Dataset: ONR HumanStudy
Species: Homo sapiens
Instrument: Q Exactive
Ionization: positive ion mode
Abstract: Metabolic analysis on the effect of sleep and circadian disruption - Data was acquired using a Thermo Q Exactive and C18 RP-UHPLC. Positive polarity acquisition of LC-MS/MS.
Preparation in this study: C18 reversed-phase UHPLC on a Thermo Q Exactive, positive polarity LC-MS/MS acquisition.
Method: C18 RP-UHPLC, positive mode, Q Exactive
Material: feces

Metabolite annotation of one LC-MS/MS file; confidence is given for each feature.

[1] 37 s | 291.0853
123.0440 <54>(C7H7O2+) 137.0607 <4> 139.0390 <100>(C7H7O3+) 140.0444 <10> 147.0441 <18>(C9H7O2+) 165.0546 <19>(C9H9O3+) 207.0681 <8> 239.0950 <6> 249.9826 <7> 291.0881 <5>(C15H15O6+ precursor)
Assignment: C15H14O6, [M+H]+: epicatechin or an isomer (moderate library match). Oc1cc(O)c2c(c1)OC(c1ccc(O)c(O)c1)C(O)C2 Ambiguous: 3`,4,4`,5,7-Pentahydroxyflavan (Oc1cc(O)c2c(c1)OC(c1ccc(O)c(O)c1)CC2O) fits too.

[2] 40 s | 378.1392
85.0284 <14>(C4H5O2+) 95.0490 <5>(C6H7O+) 123.0440 <16>(C7H7O2+) 140.0469 <52>(C7H8O3+•) 155.0702 <68>(C8H11O3+) 156.0734 <8> 180.0865 <5>(C6H14NO5+) 181.0495 <10>(C9H9O4+) 199.0602 <100>(C9H11O5+) 200.0635 <11>
Assignment: Glucosyringic acid, COc1cc(C(=O)O)cc(OC)c1OC1OC(CO)C(O)C(O)C1O or a close isomer (C15H20O10, [M+NH4]+). Class: Tannins. (p = 0.94).
Candidates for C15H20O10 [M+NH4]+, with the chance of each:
  0.40 Glucosyringic acid, COc1cc(C(=O)O)cc(OC)c1OC1OC(CO)C(O)C(O)C1O
  0.12 Benzoic acid + 1O, 2MeO, O-Hex, COc1cc(C(=O)OC2OC(CO)C(O)C(O)C2O)cc(OC)c1O
  0.48 none of these

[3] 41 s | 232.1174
95.0490 <69>(C6H7O+) 97.0647 <90>(C6H9O+) 99.0439 <100>(C5H7O2+) 137.0614 <53> 139.0753 <41>(C8H11O2+ (C2H7NO3 lost)) 155.0705 <46>(C8H11O3+ (C2H7NO2 lost)) 179.0703 <42>(C10H11O3+ (2 H2O + NH3 lost)) 197.0812 <76>(C10H13O4+ (H2O + NH3 lost)) 199.0967 <62> 215.0945 <72>
Assignment: The ion is C10H18NO5+. (p = 1.00)

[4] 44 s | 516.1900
69.0344 <15>(C4H5O+) 73.0291 <13>(C3H5O2+) 85.0283 <31>(C4H5O2+) 97.0284 <100>(C5H5O2+) 115.0390 <41>(C5H7O3+) 127.0401 <13>(C6H7O3+) 157.0493 <98>(C7H9O4+) 158.0551 <8> 175.0630 <17>(C10H9NO2+•) 217.0705 <39>(C9H13O6+)
Assignment: Likely formula C19H30O15 ([M+NH4]+, ion C19H34NO15+). (p = 0.98)

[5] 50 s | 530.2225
137.0598 <94>(C8H9O2+) 138.0547 <2> 138.0649 <9> 167.0701 <100>(C9H11O3+) 168.0734 <12> 271.0979 <2> 303.1263 <7>(C10H23O10+) 315.1263 <8>(C11H23O10+) 316.1291 <2> 333.1370 <2>
Assignment: Likely formula C24H32O12 ([M+NH4]+, ion C24H36NO12+). (p = 0.99)

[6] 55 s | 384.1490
73.0292 <18>(C3H5O2+) 85.0284 <18>(C4H5O2+) 97.0283 <65>(C5H5O2+) 115.0390 <25>(C5H7O3+) 127.0405 <10> 157.0494 <100>(C7H9O4+) 158.0548 <11> 183.1003 <6>(C10H15O3+) 217.0705 <33>(C9H13O6+) 225.1122 <4>(C12H17O4+)
Assignment: Likely formula C14H22O11 ([M+NH4]+, ion C14H26NO11+). Class: Organooxygen compounds. (p = 0.98)

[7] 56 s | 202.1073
113.0595 <32>(C6H9O2+ (C3H7NO2 lost)) 125.0597 <72>(C7H9O2+ (C2H7NO2 lost)) 128.9508 <34> 137.0195 <29> 139.9820 <41> 149.0596 <44>(C9H9O2+ (2 H2O + NH3 lost)) 159.0306 <36> 167.0702 <100>(C9H11O3+ (H2O + NH3 lost)) 168.0360 <85> 185.0808 <83>(C9H13O4+ (NH3 lost))
Assignment: The ion is C9H16NO4+. (p = 1.00)

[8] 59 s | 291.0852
123.0440 <52>(C7H7O2+) 124.0473 <4> 139.0390 <100>(C7H7O3+) 140.0423 <9> 147.0440 <18>(C9H7O2+) 161.0595 <5>(C10H9O2+) 165.0545 <16>(C9H9O3+) 179.0701 <3>(C10H11O3+) 207.0650 <8>(C11H11O4+ (C4H4O2 lost)) 291.0852 <5>(C15H15O6+ precursor)
Assignment: epicatechin, C15H14O6, [M+H]+, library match (level 2). SMILES Oc1cc(O)c2c(c1)OC(c1ccc(O)c(O)c1)C(O)C2 Could also be 3`,4,4`,5,7-Pentahydroxyflavan (Oc1cc(O)c2c(c1)OC(c1ccc(O)c(O)c1)CC2O).
